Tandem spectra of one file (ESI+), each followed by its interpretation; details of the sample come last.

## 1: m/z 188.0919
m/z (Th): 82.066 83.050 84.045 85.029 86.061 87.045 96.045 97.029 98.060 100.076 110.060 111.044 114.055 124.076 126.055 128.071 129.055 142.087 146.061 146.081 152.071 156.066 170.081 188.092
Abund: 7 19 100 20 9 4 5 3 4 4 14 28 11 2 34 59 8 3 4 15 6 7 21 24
assignment: [C5H8N+] [C5H7O+] [C4H6NO+] [C4H5O2+] [C4H8NO+] [C4H7O2+] [C5H6NO+] - - - [C6H8NO+] [C6H7O2+] [C5H8NO2+] - [C6H8NO2+] [C6H10NO2+] [C6H9O3+] - - [C6H12NO3+] [C8H10NO2+] [C7H10NO3+] [C8H12NO3+] [C8H14NO4+ precursor]
-> Composition C8H14NO4+; not identified further. Class: Organooxygen compounds. (p = 1.00). Eluted at 1.0 min.

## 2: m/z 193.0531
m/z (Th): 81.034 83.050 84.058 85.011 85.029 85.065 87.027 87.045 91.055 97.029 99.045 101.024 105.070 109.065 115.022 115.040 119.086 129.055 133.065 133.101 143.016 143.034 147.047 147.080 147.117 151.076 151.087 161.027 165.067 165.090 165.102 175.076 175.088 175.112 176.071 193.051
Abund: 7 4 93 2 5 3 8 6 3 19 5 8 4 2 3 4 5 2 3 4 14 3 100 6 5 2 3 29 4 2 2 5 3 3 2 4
assignment: [C5H5O+] - - - [C4H5O2+] - [C4H7S+] [C4H7O2+] - [C5H5O2+] [C5H7O2+] [C4H5O3+] - - - [C5H7O3+] - - - - [C6H7O2S+] - [C6H11O2S+] - - - - [C6H9O3S+] - - - - - - - -
-> C7H13O4S+; most likely C7H12O4S as [M+H]+. No structure assigned. (p = 0.91). Eluted at 1.1 min.

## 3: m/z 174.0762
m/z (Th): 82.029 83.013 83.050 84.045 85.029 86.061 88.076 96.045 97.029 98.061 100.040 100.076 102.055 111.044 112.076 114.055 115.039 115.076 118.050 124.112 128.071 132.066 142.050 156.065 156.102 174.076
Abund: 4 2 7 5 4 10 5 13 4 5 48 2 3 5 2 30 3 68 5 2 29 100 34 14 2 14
assignment: [C4H4NO+] - [C5H7O+] [C4H6NO+] - [C4H8NO+] [C4H10NO+] [C5H6NO+] - [C5H8NO+] [C4H6NO2+] - - [C6H7O2+] - [C5H8NO2+] - [C6H11O2+] [C4H8NO3+] - [C6H10NO2+] [C5H10NO3+] [C6H8NO3+] [C7H10NO3+] - [C7H12NO4+ precursor]
-> C7H12NO4+; most likely C7H11NO4 as [M+H]+. No structure assigned. (p = 0.89). Eluted at 1.1 min.

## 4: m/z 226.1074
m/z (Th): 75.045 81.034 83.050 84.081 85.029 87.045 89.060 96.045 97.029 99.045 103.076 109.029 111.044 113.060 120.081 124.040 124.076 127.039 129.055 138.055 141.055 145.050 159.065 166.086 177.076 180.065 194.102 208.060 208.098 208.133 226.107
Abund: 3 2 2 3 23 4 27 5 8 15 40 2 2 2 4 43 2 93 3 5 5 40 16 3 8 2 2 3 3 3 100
assignment: - - - - [C4H5O2+] [C4H7O2+] [C4H9O2+] [C5H6NO+] [C5H5O2+] [C5H7O2+] [C5H11O2+] - - - - [C6H6NO2+] - [C6H7O3+] - [C7H8NO2+] [C7H9O3+] [C6H9O4+] [C7H11O4+] - - - - - - - [C11H16NO4+ precursor]
-> Level 4: C11H15NO4 | [M+H]+. Eluted at 1.0 min.

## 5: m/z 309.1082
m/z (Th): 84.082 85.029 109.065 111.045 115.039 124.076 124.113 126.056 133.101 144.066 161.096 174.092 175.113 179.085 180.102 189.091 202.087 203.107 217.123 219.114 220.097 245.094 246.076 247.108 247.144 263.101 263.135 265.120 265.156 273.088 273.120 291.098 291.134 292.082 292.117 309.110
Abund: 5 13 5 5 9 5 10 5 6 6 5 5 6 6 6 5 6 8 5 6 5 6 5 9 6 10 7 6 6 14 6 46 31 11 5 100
assignment: [C5H10N+] [C4H5O2+] [C7H9O+] [C6H7O2+] [C5H7O3+] [C7H10NO+] [C8H14N+] [C6H8NO2+] [C10H13+] [C6H10NO3+] [C11H13O+] [C11H12NO+] [C12H15O+] - [C10H14NO2+] [C12H13O2+] [C12H12NO2+] [C13H15O2+] - [C12H15N2O2+] [C12H14NO3+] [C13H13N2O3+] - [C13H15N2O3+] - - - [C13H17N2O4+] - [C14H13N2O4+] - [C14H15N2O5+] - [C14H14NO6+] - [C14H17N2O6+ precursor]
-> Composition C14H17N2O6+; not identified further. (p = 0.99). Eluted at 1.1 min.
Ranked candidates for C14H16N2O6 [M+H]+: Indicaxanthin, O=C([O-])C1=CC(=CC=[N+]2CCCC2C(=O)O)CC(C(=O)O)N1, p=12% | none of these, p=88%

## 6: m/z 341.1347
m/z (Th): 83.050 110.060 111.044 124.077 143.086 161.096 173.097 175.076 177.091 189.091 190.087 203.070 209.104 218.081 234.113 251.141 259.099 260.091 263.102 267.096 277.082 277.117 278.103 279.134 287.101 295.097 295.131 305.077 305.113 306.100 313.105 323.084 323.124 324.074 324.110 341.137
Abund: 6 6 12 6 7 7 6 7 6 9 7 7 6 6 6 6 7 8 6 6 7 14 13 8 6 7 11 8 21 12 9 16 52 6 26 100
assignment: [C5H7O+] [C6H8NO+] [C6H7O2+] [C7H10NO+] [C11H11+] [C11H13O+] [C12H13O+] [C11H11O2+] [C11H13O2+] [C12H13O2+] [C11H12NO2+] - - [C12H12NO3+] [C13H16NO3+] [C13H19N2O3+] - - [C13H15N2O4+] - [C13H13N2O5+] - [C14H16NO5+] [C14H19N2O4+] [C12H17NO7+•] - [C14H19N2O5+] - - - - - [C15H19N2O6+] - - [C15H21N2O7+ precursor]
-> Composition C15H21N2O7+; not identified further. (p = 0.99). Eluted at 1.1 min.

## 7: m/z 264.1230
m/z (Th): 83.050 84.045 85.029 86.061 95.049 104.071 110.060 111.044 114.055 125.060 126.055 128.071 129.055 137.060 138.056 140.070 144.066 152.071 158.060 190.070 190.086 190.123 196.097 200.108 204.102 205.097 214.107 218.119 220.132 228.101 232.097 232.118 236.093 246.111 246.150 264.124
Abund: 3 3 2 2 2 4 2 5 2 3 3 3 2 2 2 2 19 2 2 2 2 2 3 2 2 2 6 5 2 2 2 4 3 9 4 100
assignment: [C5H7O+] [C4H6NO+] [C4H5O2+] [C4H8NO+] [C6H7O+] [C4H10NO2+] [C6H8NO+] [C6H7O2+] [C5H8NO2+] [C7H9O2+] [C6H8NO2+] [C6H10NO2+] [C6H9O3+] [C8H9O2+] [C7H8NO2+] [C7H10NO2+] [C6H10NO3+] [C8H10NO2+] [C10H8NO+] - - [C12H16NO+] [C10H14NO3+] [C13H14NO+] [C12H14NO2+] - [C10H16NO4+] [C13H16NO2+] - - [C13H14NO3+] - [C12H14NO4+] - - [C14H18NO4+ precursor]
-> Composition C14H18NO4+; not identified further. (p = 1.00). Eluted at 1.1 min.

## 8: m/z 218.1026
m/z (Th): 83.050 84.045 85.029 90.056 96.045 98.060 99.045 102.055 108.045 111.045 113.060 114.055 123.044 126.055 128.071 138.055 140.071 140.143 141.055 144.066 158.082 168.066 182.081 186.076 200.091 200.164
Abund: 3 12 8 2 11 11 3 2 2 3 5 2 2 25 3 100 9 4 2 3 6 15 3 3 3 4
assignment: - [C4H6NO+] [C4H5O2+] - [C5H6NO+] [C5H8NO+] - - - - [C6H9O2+] - - [C6H8NO2+] - [C7H8NO2+] [C7H10NO2+] - - - [C7H12NO3+] [C8H10NO3+] - - - -
-> Composition C9H16NO5+; not identified further. (p = 1.00). Eluted at 0.9 min.

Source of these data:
Source given for the study: environmental samples
MS platform: Q Exactive
Study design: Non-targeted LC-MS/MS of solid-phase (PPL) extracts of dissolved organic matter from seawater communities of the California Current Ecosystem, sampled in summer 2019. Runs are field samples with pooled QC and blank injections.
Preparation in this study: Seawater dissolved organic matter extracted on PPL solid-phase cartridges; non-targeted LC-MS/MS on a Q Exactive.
Extract: PPL solid-phase extraction
Setting: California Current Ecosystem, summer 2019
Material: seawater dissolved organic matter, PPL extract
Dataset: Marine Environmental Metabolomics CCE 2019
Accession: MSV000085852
